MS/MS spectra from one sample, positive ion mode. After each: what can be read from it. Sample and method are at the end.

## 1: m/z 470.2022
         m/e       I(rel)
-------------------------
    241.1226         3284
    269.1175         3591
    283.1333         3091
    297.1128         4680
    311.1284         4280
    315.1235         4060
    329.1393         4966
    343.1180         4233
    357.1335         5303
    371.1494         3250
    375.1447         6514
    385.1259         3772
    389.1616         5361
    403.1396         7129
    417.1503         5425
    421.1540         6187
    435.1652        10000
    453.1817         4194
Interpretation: Peaks explained: 435.1652 C22H27O9+, 403.1396 C21H23O8+. Likely formula C22H28O10 ([M+NH4]+, ion C22H32NO10+). It comes off at 5.8 min.

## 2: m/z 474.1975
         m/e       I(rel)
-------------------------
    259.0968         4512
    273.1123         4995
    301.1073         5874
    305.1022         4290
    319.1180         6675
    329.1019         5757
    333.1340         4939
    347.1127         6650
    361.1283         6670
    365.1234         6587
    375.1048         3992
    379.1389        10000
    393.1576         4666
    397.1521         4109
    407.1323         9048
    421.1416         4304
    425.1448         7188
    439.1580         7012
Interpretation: Likely formula C21H28O11 ([M+NH4]+, ion C21H32NO11+). It comes off at 5.8 min.

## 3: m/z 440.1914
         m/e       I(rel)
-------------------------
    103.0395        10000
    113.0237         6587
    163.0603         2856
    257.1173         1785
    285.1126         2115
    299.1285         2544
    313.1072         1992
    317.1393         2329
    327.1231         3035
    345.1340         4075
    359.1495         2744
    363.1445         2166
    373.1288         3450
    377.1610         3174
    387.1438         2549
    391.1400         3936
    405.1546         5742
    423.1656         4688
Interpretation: Likely formula C21H26O9 ([M+NH4]+, ion C21H30NO9+). It comes off at 5.8 min.

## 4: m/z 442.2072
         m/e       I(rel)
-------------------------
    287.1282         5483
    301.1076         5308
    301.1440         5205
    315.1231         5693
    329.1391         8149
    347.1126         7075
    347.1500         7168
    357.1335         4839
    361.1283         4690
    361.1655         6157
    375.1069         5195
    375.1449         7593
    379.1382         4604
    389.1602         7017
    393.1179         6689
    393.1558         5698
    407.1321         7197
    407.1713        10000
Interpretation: Likely formula C21H28O9 ([M+NH4]+, ion C21H32NO9+). It comes off at 5.8 min.

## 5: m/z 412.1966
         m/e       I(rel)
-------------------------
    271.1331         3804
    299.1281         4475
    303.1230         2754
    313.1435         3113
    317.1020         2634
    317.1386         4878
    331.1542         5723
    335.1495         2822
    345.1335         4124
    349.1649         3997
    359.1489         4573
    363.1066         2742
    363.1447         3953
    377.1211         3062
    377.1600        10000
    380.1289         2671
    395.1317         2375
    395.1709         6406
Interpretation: Likely formula C20H26O8 ([M+NH4]+, ion C20H30NO8+). It comes off at 5.7 min.

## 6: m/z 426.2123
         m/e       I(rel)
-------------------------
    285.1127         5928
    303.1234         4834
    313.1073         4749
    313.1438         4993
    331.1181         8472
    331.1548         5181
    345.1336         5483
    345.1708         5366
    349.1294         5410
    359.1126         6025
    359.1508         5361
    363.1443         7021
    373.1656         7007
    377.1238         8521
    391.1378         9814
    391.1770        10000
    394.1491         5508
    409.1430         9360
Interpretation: Fragment formulas: 391.1770 C21H27O7+, 331.1181 C18H19O6+. Composition C21H32NO8+; not identified further. It comes off at 5.7 min.

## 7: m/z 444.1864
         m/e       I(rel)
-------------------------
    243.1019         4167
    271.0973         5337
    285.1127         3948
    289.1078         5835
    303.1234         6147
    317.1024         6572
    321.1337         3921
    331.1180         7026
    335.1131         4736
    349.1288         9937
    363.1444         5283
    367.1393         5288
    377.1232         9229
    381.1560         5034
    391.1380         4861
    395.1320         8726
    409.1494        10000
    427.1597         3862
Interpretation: Likely formula C20H26O10 ([M+NH4]+, ion C20H30NO10+). It comes off at 5.8 min.

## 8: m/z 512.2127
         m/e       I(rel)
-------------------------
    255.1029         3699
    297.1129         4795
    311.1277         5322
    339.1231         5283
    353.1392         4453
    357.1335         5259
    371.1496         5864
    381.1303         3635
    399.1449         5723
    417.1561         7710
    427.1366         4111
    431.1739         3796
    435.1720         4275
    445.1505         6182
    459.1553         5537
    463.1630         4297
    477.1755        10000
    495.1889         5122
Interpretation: Composition C24H34NO11+; not identified further. It comes off at 5.8 min.

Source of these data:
Source given for the study: environmental samples
MS platform: Q Exactive
Preparation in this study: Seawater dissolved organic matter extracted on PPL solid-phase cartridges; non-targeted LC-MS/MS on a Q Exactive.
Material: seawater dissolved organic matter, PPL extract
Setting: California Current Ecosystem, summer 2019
Extract: PPL solid-phase extraction
Dataset: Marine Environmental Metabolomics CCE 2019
